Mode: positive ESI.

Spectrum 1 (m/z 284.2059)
peak 70.065 I=3
peak 73.029 I=15 C3H5O2+
peak 83.060 I=4
peak 87.044 I=2
peak 89.060 I=100 C4H9O2+
peak 90.063 I=5
peak 101.060 I=2
peak 107.070 I=2
peak 112.087 I=3
peak 133.086 I=62 C6H13O3+
peak 134.089 I=3
peak 151.097 I=5 C6H15O4+
peak 177.112 I=11
peak 183.113 I=5
peak 195.123 I=4
peak 239.149 I=59 C10H23O6+ (C2H7N lost)
peak 240.152 I=2
Ion C12H30NO6+, likely [M+NH4]+ of C12H26O6; structure open. (p = 0.92). Retention 59 s.
Possible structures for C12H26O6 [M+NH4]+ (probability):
0.54 3,6,9,12,15-Pentaoxaheptadecan-1-ol, CCOCCOCCOCCOCCOCCO
0.46 none of these

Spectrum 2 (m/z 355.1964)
peak 73.029 I=93 C3H5O2+
peak 87.044 I=6 C4H7O2+
peak 89.060 I=100 C4H9O2+
peak 117.055 I=2
peak 133.086 I=53 C6H13O3+
peak 177.113 I=9 C8H17O4+
peak 283.175 I=6 C12H27O7+ (C3H4O2 lost)
peak 327.201 I=3
peak 355.191 I=6
Ion C15H31O9+, likely [M+H]+ of C15H30O9; structure open. (p = 0.98). Retention 62 s.
Possible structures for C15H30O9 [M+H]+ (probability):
0.22 O=COCCOCCOCCOCCOCCOCCOCCO (in silico)
0.78 none of these

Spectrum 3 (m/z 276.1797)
peak 59.050 I=100 C3H7O+
peak 60.045 I=9 C2H6NO+
peak 70.065 I=7 C4H8N+
peak 74.097 I=7 C4H12N+
peak 79.055 I=8 C6H7+
peak 81.070 I=7 C6H9+
peak 83.049 I=10 C5H7O+
peak 84.045 I=12 C4H6NO+
peak 84.081 I=7 C5H10N+
peak 86.060 I=28 C4H8NO+
peak 87.044 I=8 C4H7O2+
peak 95.049 I=9 C6H7O+
peak 99.044 I=9 C5H7O2+
peak 101.060 I=9 C5H9O2+
peak 109.065 I=9 C7H9O+
peak 111.080 I=8 C7H11O+
peak 130.050 I=27 C5H8NO3+
peak 142.087 I=8 C7H12NO2+
peak 160.097 I=12 C7H14NO3+
peak 195.102 I=9 C11H15O3+ (C2H11NO2 lost)
peak 205.086 I=10
peak 223.096 I=21
peak 230.138 I=18 C11H20NO4+ (C2H6O lost)
peak 240.160 I=8 C13H22NO3+ (2 H2O lost)
peak 241.107 I=9
peak 258.169 I=12 C13H24NO4+ (H2O lost)
peak 259.112 I=21
peak 276.179 I=21 precursor
Ion formula probably C13H26NO5+. (p = 0.76). Retention 63 s.

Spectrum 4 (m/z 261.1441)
peak 57.070 I=3
peak 84.044 I=37 C4H6NO+
peak 84.960 I=4
peak 86.060 I=10 C4H8NO+
peak 86.096 I=100 C5H12N+
peak 87.100 I=2
peak 95.049 I=3
peak 116.985 I=3
peak 123.080 I=3
peak 125.095 I=3
peak 130.050 I=14 C5H8NO3+
peak 130.086 I=2
peak 132.102 I=75 C6H14NO2+
peak 134.996 I=3
peak 142.050 I=5 C6H8NO3+
peak 142.086 I=3
peak 143.107 I=11
peak 169.085 I=3 C9H13O3+ (C2H8N2O2 lost)
peak 191.058 I=3
peak 198.112 I=18 C10H16NO3+ (CH5NO2 lost)
peak 214.143 I=4
peak 215.059 I=7
peak 224.164 I=3
peak 233.068 I=3
peak 244.118 I=12 C11H18NO5+ (NH3 lost)
gamma-Glutamylleucine, C11H20N2O5, [M+H]+, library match (level 2). SMILES CC(C)CC(N=C(O)CCC(N)C(=O)O)C(=O)O Stereochemistry is not determined. Retention 66 s.

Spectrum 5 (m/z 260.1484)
peak 84.044 I=37 C4H6NO+
peak 86.060 I=72 C4H8NO+
peak 86.096 I=100 C5H12N+
peak 95.049 I=28 C6H7O+
peak 107.085 I=17 C8H11+
peak 109.064 I=15 C7H9O+
peak 116.986 I=13
peak 125.096 I=30 C8H13O+
peak 127.112 I=11 C8H15O+
peak 130.050 I=17 C5H8NO3+
peak 132.029 I=28 C4H6NO4+
peak 132.102 I=92 C6H14NO2+
peak 139.075 I=7 C8H11O2+
peak 142.086 I=16 C7H12NO2+
peak 143.107 I=97 C8H15O2+
peak 153.091 I=14 C9H13O2+
peak 188.092 I=31 C8H14NO4+ (C4H8O lost)
peak 198.112 I=20 C10H16NO3+ (C2H6O2 lost)
peak 207.101 I=16 C12H15O3+ (2 H2O + NH3 lost)
peak 207.138 I=18
peak 214.144 I=45 C11H20NO3+ (CH2O2 lost)
peak 215.059 I=23
peak 224.165 I=38
peak 225.148 I=17
peak 242.139 I=13 C12H20NO4+ (H2O lost)
peak 242.175 I=20
peak 244.117 I=14 C11H18NO5+ (CH4 lost)
peak 260.149 I=17 precursor
Ion C12H22NO5+, likely [M+H]+ of C12H21NO5; structure open. Class: Carboxylic acids and derivatives. (p = 0.93). Retention 68 s.

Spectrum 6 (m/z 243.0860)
peak 61.029 I=7 C2H5O2+
peak 91.054 I=5 C7H7+
peak 95.049 I=21 C6H7O+
peak 99.044 I=5 C5H7O2+
peak 107.049 I=5 C7H7O+
peak 109.065 I=11 C7H9O+
peak 123.044 I=17 C7H7O2+
peak 123.081 I=5 C8H11O+
peak 133.029 I=9 C8H5O2+
peak 135.044 I=5 C8H7O2+
peak 137.060 I=14 C8H9O2+
peak 140.047 I=60 C7H8O3+•
peak 147.044 I=5 C9H7O2+ (C2H8O4 lost)
peak 149.096 I=6
peak 153.091 I=4 C9H13O2+ (C2H2O4 lost)
peak 155.070 I=100 C8H11O3+ (C3H4O3 lost)
peak 165.055 I=20 C9H9O3+ (C2H6O3 lost)
peak 179.070 I=9 C10H11O3+ (CH2O2 + H2O lost)
peak 180.042 I=11 C9H8O4+•
peak 181.049 I=61 C9H9O4+ (C2H6O2 lost)
peak 193.050 I=26 C10H9O4+ (CH6O2 lost)
peak 195.065 I=13 C10H11O4+ (CH4O2 lost)
peak 197.081 I=8 C10H13O4+ (CH2O2 lost)
peak 207.065 I=29 C11H11O4+ (2 H2O lost)
peak 207.138 I=6
peak 215.058 I=6
peak 225.076 I=17 C11H13O5+ (H2O lost)
peak 243.086 I=17 precursor
Ion C11H15O6+, likely [M+H]+ of C11H14O6; structure open. Class: Organooxygen compounds. (p = 0.99). Retention 71 s.
Possible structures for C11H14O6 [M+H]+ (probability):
0.48 2,3-dihydroxy-1-(4-hydroxy-3,5-dimethoxyphenyl)propan-1-one, COc1cc(C(=O)C(O)CO)cc(OC)c1O
0.04 methyl 2-hydroxy-2-(4-hydroxy-3,5-dimethoxyphenyl)acetate, COC(=O)C(O)c1cc(OC)c(O)c(OC)c1
0.48 none of these

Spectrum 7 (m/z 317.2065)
peak 70.065 I=6 C4H8N+
peak 82.065 I=10 C5H8N+
peak 84.081 I=100 C5H10N+
peak 85.084 I=3
peak 87.044 I=4
peak 96.081 I=3
peak 98.096 I=20 C6H12N+
peak 113.107 I=3
peak 114.091 I=4
peak 128.071 I=61 C6H10NO2+
peak 130.086 I=54 C6H12NO2+
peak 140.070 I=3
peak 142.086 I=23 C7H12NO2+
peak 147.113 I=6 C6H15N2O2+
peak 165.055 I=2
peak 186.076 I=6 C8H12NO4+
peak 203.102 I=31 C8H15N2O4+
peak 271.201 I=4
peak 299.195 I=2
peak 317.207 I=32 precursor
Ion C15H29N2O5+, likely [M+H]+ of C15H28N2O5; structure open. (p = 0.88). Retention 72 s.

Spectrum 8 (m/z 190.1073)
peak 69.034 I=7 C4H5O+
peak 73.029 I=6 C3H5O2+
peak 81.034 I=10 C5H5O+
peak 81.070 I=15 C6H9+
peak 85.028 I=8 C4H5O2+
peak 93.070 I=8 C7H9+ (CH7NO4 lost)
peak 97.028 I=61 C5H5O2+ (C3H11NO2 lost)
peak 99.044 I=15 C5H7O2+ (C3H9NO2 lost)
peak 109.028 I=9 C6H5O2+ (C2H11NO2 lost)
peak 109.065 I=20 C7H9O+ (CH7NO3 lost)
peak 111.044 I=14 C6H7O2+ (C2H9NO2 lost)
peak 113.964 I=5
peak 116.966 I=6
peak 121.966 I=3
peak 125.023 I=9
peak 127.039 I=19 C6H7O3+ (C2H9NO lost)
peak 127.075 I=23 C7H11O2+ (CH5NO2 lost)
peak 131.085 I=3
peak 137.060 I=100 C8H9O2+ (2 H2O + NH3 lost)
peak 139.982 I=16
peak 145.101 I=3
peak 147.117 I=16
peak 149.940 I=6
peak 155.070 I=44 C8H11O3+ (H2O + NH3 lost)
peak 162.055 I=25
peak 167.977 I=26
peak 173.081 I=93 C8H13O4+ (NH3 lost)
peak 190.110 I=10
Composition C8H16NO4+; not identified further. (p = 1.00). Retention 74 s.

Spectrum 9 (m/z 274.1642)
peak 72.081 I=4 C4H10N+
peak 74.097 I=27 C4H12N+
peak 82.065 I=17 C5H8N+
peak 84.081 I=4 C5H10N+
peak 85.065 I=3
peak 86.097 I=8 C5H12N+
peak 98.096 I=4 C6H12N+
peak 99.044 I=5 C5H7O2+
peak 101.060 I=4 C5H9O2+
peak 107.049 I=8 C7H7O+
peak 111.044 I=4 C6H7O2+
peak 123.044 I=9 C7H7O2+
peak 125.060 I=4
peak 128.071 I=97 C6H10NO2+
peak 132.029 I=12 C4H6NO4+
peak 137.060 I=10 C8H9O2+
peak 146.081 I=19 C6H12NO3+
peak 151.075 I=3
peak 174.076 I=100 C7H12NO4+
peak 193.086 I=10 C11H13O3+ (C2H11NO2 lost)
peak 203.070 I=4
peak 221.081 I=16
peak 228.159 I=27 C12H22NO3+ (CH2O2 lost)
peak 232.928 I=13
peak 239.091 I=17
peak 250.939 I=4
peak 256.154 I=4 C13H22NO4+ (H2O lost)
peak 274.164 I=19 precursor
Composition C13H24NO5+; not identified further. (p = 0.97). Retention 77 s.

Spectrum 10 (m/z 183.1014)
peak 71.049 I=14 C4H7O+
peak 81.070 I=14 C6H9+
peak 93.070 I=35 C7H9+ (C3H6O3 lost)
peak 95.049 I=9 C6H7O+ (C4H8O2 lost)
peak 95.086 I=34 C7H11+ (C3H4O3 lost)
peak 97.065 I=38 C6H9O+ (C4H6O2 lost)
peak 99.044 I=76 C5H7O2+ (C5H8O lost)
peak 101.060 I=5 C5H9O2+ (C5H6O lost)
peak 109.065 I=6 C7H9O+ (C3H6O2 lost)
peak 109.101 I=16 C8H13+ (C2H2O3 lost)
peak 113.964 I=44
peak 119.086 I=20 C9H11+ (CH2O2 + H2O lost)
peak 123.044 I=5 C7H7O2+ (C3H8O lost)
peak 123.080 I=75 C8H11O+ (C2H4O2 lost)
peak 125.060 I=100 C7H9O2+ (C3H6O lost)
peak 127.075 I=13 C7H11O2+ (C3H4O lost)
peak 131.974 I=17
peak 133.028 I=40
peak 137.060 I=16 C8H9O2+ (C2H6O lost)
peak 137.096 I=58 C9H13O+ (CH2O2 lost)
peak 141.091 I=12 C8H13O2+ (C2H2O lost)
peak 141.959 I=8
peak 147.080 I=23 C10H11O+ (2 H2O lost)
peak 155.107 I=28 C9H15O2+ (CO lost)
peak 159.969 I=9
peak 165.055 I=11
peak 165.091 I=77 C10H13O2+ (H2O lost)
peak 183.101 I=45 precursor
Composition C10H15O3+; not identified further. (p = 1.00). Retention 78 s.

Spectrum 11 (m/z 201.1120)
peak 67.054 I=3
peak 71.049 I=11 C4H7O+
peak 81.070 I=12 C6H9+
peak 85.065 I=5 C5H9O+
peak 93.070 I=9 C7H9+
peak 95.049 I=6 C6H7O+
peak 95.086 I=15 C7H11+
peak 97.065 I=12 C6H9O+
peak 99.044 I=100 C5H7O2+
peak 99.080 I=5 C6H11O+
peak 101.060 I=3
peak 105.070 I=3
peak 107.086 I=3
peak 109.065 I=8 C7H9O+ (C3H8O3 lost)
peak 109.101 I=6 C8H13+ (C2H4O4 lost)
peak 119.086 I=9 C9H11+ (CH6O4 lost)
peak 123.080 I=21 C8H11O+ (C2H6O3 lost)
peak 125.060 I=14 C7H9O2+ (C3H8O2 lost)
peak 127.075 I=22 C7H11O2+ (C3H6O2 lost)
peak 137.060 I=3
peak 137.096 I=23 C9H13O+ (CH2O2 + H2O lost)
peak 141.091 I=21 C8H13O2+ (C2H4O2 lost)
peak 147.080 I=7 C10H11O+ (3 H2O lost)
peak 155.107 I=29 C9H15O2+ (CH2O2 lost)
peak 165.091 I=34 C10H13O2+ (2 H2O lost)
peak 183.102 I=59 C10H15O3+ (H2O lost)
peak 183.136 I=3
peak 184.132 I=3
Ion C10H17O4+, likely [M+H]+ of C10H16O4; structure open. (p = 0.91). Retention 86 s.
Possible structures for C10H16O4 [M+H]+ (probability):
0.31 6,9-dioxo-decanoic acid, CC(=O)CCC(=O)CCCCC(=O)O
0.69 none of these

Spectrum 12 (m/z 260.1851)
peak 70.066 I=5
peak 71.049 I=5 C4H7O+
peak 85.065 I=4 C5H9O+
peak 86.060 I=32
peak 93.070 I=6 C7H9+
peak 95.049 I=9 C6H7O+
peak 95.086 I=5 C7H11+
peak 97.065 I=5 C6H9O+
peak 99.044 I=8 C5H7O2+
peak 107.085 I=8 C8H11+
peak 109.065 I=5 C7H9O+
peak 111.081 I=5 C7H11O+
peak 123.080 I=8 C8H11O+
peak 125.096 I=23 C8H13O+
peak 139.075 I=14 C8H11O2+
peak 141.066 I=6
peak 143.107 I=100 C8H15O2+
peak 145.076 I=8
peak 165.092 I=4 C10H13O2+ (C3H13NO2 lost)
peak 167.070 I=10
peak 170.060 I=18
peak 188.071 I=30
peak 201.113 I=5 C10H17O4+ (C3H9N lost)
peak 207.102 I=7
peak 207.139 I=5 C13H19O2+ (2 H2O + NH3 lost)
peak 225.112 I=5
peak 242.174 I=16 C13H24NO3+ (H2O lost)
peak 260.185 I=28 precursor
Composition C13H26NO4+; not identified further. (p = 0.99). Retention 87 s.

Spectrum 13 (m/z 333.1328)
peak 137.060 I=89 C8H9O2+
peak 138.063 I=3
peak 149.060 I=6 C9H9O2+
peak 167.070 I=100 C9H11O3+
peak 168.074 I=4
peak 264.017 I=6
peak 282.028 I=15
peak 283.094 I=3
peak 288.098 I=4
Composition C18H21O6+; not identified further. (p = 1.00). Retention 87 s.

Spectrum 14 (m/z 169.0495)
peak 68.997 I=2
peak 79.054 I=2
peak 81.034 I=9 C5H5O+ (C3H4O3 lost)
peak 81.070 I=5 C6H9+ (C2O4 lost)
peak 83.049 I=2
peak 95.049 I=3
peak 95.086 I=6
peak 109.028 I=43 C6H5O2+ (C2H4O2 lost)
peak 109.065 I=21
peak 111.008 I=4
peak 111.044 I=13 C6H7O2+ (C2H2O2 lost)
peak 123.080 I=12
peak 126.031 I=21 C6H6O3+•
peak 127.039 I=3
peak 141.055 I=100 C7H9O3+ (CO lost)
peak 141.090 I=2
peak 142.058 I=4
peak 151.075 I=8
peak 154.026 I=5
peak 169.049 I=55 precursor
Composition C8H9O4+; not identified further. (p = 1.00). Retention 88 s.

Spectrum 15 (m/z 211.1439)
peak 87.044 I=3
peak 95.060 I=2
peak 99.044 I=2
peak 105.033 I=13 C7H5O+
peak 109.065 I=2
peak 123.080 I=2
peak 147.080 I=2
peak 149.060 I=23
peak 151.075 I=2
peak 162.055 I=3
peak 163.059 I=3
peak 164.061 I=6
peak 165.139 I=9 C10H17N2+ (CH2O2 lost)
peak 167.070 I=30
peak 168.074 I=2
peak 193.086 I=4
peak 193.134 I=82 C11H17N2O+ (H2O lost)
peak 194.137 I=4
peak 211.144 I=100 precursor
Ion C11H19N2O2+, likely [M+H]+ of C11H18N2O2; structure open. (p = 0.91). Retention 88 s.
Possible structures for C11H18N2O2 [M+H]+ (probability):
0.38 8-(1H-imidazol-5-yl)octanoic acid, O=C(O)CCCCCCCc1cnc[nH]1
0.62 none of these

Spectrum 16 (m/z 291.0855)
peak 86.024 I=2
peak 119.049 I=2 C8H7O+
peak 123.044 I=51 C7H7O2+
peak 124.047 I=2
peak 130.050 I=15
peak 132.029 I=3
peak 139.039 I=100 C7H7O3+
peak 140.042 I=4
peak 147.044 I=18 C9H7O2+
peak 151.039 I=3 C8H7O3+
peak 161.060 I=4 C10H9O2+
peak 165.055 I=15 C9H9O3+
peak 176.055 I=7
peak 179.070 I=3 C10H11O3+
peak 207.065 I=9 C11H11O4+ (C4H4O2 lost)
peak 282.028 I=3
peak 291.085 I=4 precursor
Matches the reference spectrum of epicatechin. Formula C15H14O6, ion [M+H]+, structure Oc1cc(O)c2c(c1)OC(c1ccc(O)c(O)c1)C(O)C2. The isomer 3`,4,4`,5,7-Pentahydroxyflavan (Oc1cc(O)c2c(c1)OC(c1ccc(O)c(O)c1)CC2O) fits about as well. Retention 89 s.

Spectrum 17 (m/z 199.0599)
peak 67.055 I=3 C5H7+
peak 71.049 I=4
peak 74.097 I=5
peak 81.070 I=3
peak 85.029 I=5
peak 93.070 I=7
peak 95.049 I=30 C6H7O+
peak 97.065 I=4
peak 99.044 I=4
peak 107.086 I=4
peak 109.065 I=3
peak 109.101 I=3
peak 111.080 I=9
peak 121.065 I=3
peak 123.044 I=16 C7H7O2+ (C2H4O3 lost)
peak 128.951 I=5
peak 135.080 I=6
peak 139.075 I=5
peak 140.047 I=100 C7H8O3+•
peak 141.052 I=3
peak 146.961 I=4
peak 153.091 I=4
peak 155.070 I=24 C8H11O3+ (CO2 lost)
peak 163.075 I=4
peak 181.050 I=6 C9H9O4+ (H2O lost)
peak 181.086 I=6
peak 181.134 I=13
peak 199.060 I=3 precursor
[M+H]+ of C9H10O5. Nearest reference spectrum Syringic acid, COc1cc(C(=O)O)cc(OC)c1O; the fit is partial, so an isomer is as likely. Retention 89 s.

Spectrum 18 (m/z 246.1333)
peak 56.050 I=2
peak 58.029 I=2
peak 71.086 I=5 C5H11+
peak 76.039 I=3
peak 86.024 I=45 C3H4NO2+
peak 86.096 I=12 C5H12N+
peak 99.080 I=7 C6H11O+
peak 102.055 I=9 C4H8NO2+
peak 104.034 I=9 C3H6NO3+
peak 132.029 I=100 C4H6NO4+
peak 200.128 I=10 C10H18NO3+ (CH2O2 lost)
peak 246.132 I=3 precursor
Ion C11H20NO5+, likely [M+H]+ of C11H19NO5; structure open. Class: Carboxylic acids and derivatives. (p = 1.00). Retention 90 s.
Possible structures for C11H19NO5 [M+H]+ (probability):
0.20 CCCCCC(=O)CC(NCC(=O)O)C(=O)O (in silico)
0.80 none of these

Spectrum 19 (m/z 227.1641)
peak 69.034 I=19 C4H5O+
peak 71.049 I=16 C4H7O+
peak 85.065 I=11 C5H9O+
peak 93.070 I=10 C7H9+
peak 99.044 I=26 C5H7O2+
peak 99.080 I=8 C6H11O+
peak 107.085 I=12 C8H11+
peak 109.065 I=13 C7H9O+
peak 109.101 I=24 C8H13+
peak 121.101 I=9 C9H13+
peak 123.080 I=31 C8H11O+
peak 125.060 I=14 C7H9O2+
peak 125.096 I=100 C8H13O+
peak 127.112 I=10 C8H15O+
peak 133.101 I=12 C10H13+ (C3H10O3 lost)
peak 135.080 I=8
peak 149.060 I=9
peak 149.096 I=11 C10H13O+ (C3H10O2 lost)
peak 151.039 I=9
peak 151.112 I=27 C10H15O+ (C3H8O2 lost)
peak 153.091 I=9 C9H13O2+ (C4H10O lost)
peak 167.070 I=53
peak 173.132 I=8 C13H17+ (3 H2O lost)
peak 177.054 I=16
peak 183.031 I=13
peak 191.143 I=13 C13H19O+ (2 H2O lost)
peak 209.081 I=11
peak 209.153 I=25 C13H21O2+ (H2O lost)
Ion C13H23O3+, likely [M+H]+ of C13H22O3; structure open. (p = 0.98). Retention 91 s.

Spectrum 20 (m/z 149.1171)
peak 57.034 I=3
peak 59.050 I=75 C3H7O+ (C4H10O2 lost)
peak 73.065 I=100 C4H9O+ (C3H8O2 lost)
peak 74.068 I=2
peak 87.044 I=2
peak 105.033 I=15
peak 122.019 I=4
Ion C7H17O3+, likely [M+H]+ of C7H16O3; structure open. (p = 0.96). Retention 92 s.

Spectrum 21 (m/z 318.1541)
peak 68.050 I=19 C4H6N+
peak 70.065 I=11 C4H8N+
peak 71.086 I=6 C5H11+
peak 84.044 I=31 C4H6NO+
peak 85.029 I=4
peak 85.040 I=5
peak 86.097 I=5 C5H12N+
peak 99.080 I=6 C6H11O+
peak 110.060 I=5 C6H8NO+
peak 112.039 I=13 C5H6NO2+
peak 114.055 I=26 C5H8NO2+
peak 116.071 I=10 C5H10NO2+
peak 128.070 I=11 C6H10NO2+
peak 130.050 I=7 C5H8NO3+
peak 140.034 I=11 C6H6NO3+
peak 156.065 I=29 C7H10NO3+
peak 158.045 I=100 C6H8NO4+
peak 159.049 I=4
peak 159.076 I=3
peak 159.113 I=7
peak 173.128 I=7
peak 174.076 I=7 C7H12NO4+
peak 186.040 I=64 C7H8NO5+
peak 194.057 I=4
peak 200.103 I=15
peak 204.050 I=91 C7H10NO6+
peak 272.149 I=17 C13H22NO5+ (CH2O2 lost)
peak 318.156 I=11 precursor
Ion C14H24NO7+, likely [M+H]+ of C14H23NO7; structure open. (p = 0.98). Retention 92 s.

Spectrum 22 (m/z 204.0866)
peak 55.055 I=10 C4H7+
peak 57.034 I=6 C3H5O+
peak 60.045 I=100 C2H6NO+
peak 68.050 I=7 C4H6N+
peak 69.070 I=6 C5H9+
peak 81.070 I=5 C6H9+
peak 83.086 I=27 C6H11+
peak 84.044 I=9 C4H6NO+
peak 85.028 I=9 C4H5O2+
peak 93.070 I=12 C7H9+
peak 96.044 I=23 C5H6NO+
peak 97.028 I=19 C5H5O2+
peak 99.044 I=5 C5H7O2+
peak 107.086 I=5
peak 110.060 I=5 C6H8NO+ (C2H6O4 lost)
peak 111.080 I=12 C7H11O+ (CH3NO4 lost)
peak 114.055 I=31 C5H8NO2+ (C3H6O3 lost)
peak 126.055 I=15 C6H8NO2+ (C2H6O3 lost)
peak 127.039 I=5 C6H7O3+ (C2H7NO2 lost)
peak 138.055 I=8 C7H8NO2+ (CH6O3 lost)
peak 139.075 I=30
peak 140.078 I=7
peak 144.138 I=15
peak 145.049 I=6 C6H9O4+ (C2H5NO lost)
peak 167.071 I=9
peak 168.064 I=6
peak 186.076 I=5 C8H12NO4+ (H2O lost)
peak 204.087 I=36 precursor
Composition C8H14NO5+; not identified further. (p = 1.00). Retention 92 s.

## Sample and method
Source given for the study: environmental samples
Acquired on: Q Exactive
Preparation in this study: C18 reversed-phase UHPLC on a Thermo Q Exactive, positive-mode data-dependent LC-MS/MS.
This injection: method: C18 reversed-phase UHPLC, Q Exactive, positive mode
Dataset: EMP 500 Metabolomics
Keywords: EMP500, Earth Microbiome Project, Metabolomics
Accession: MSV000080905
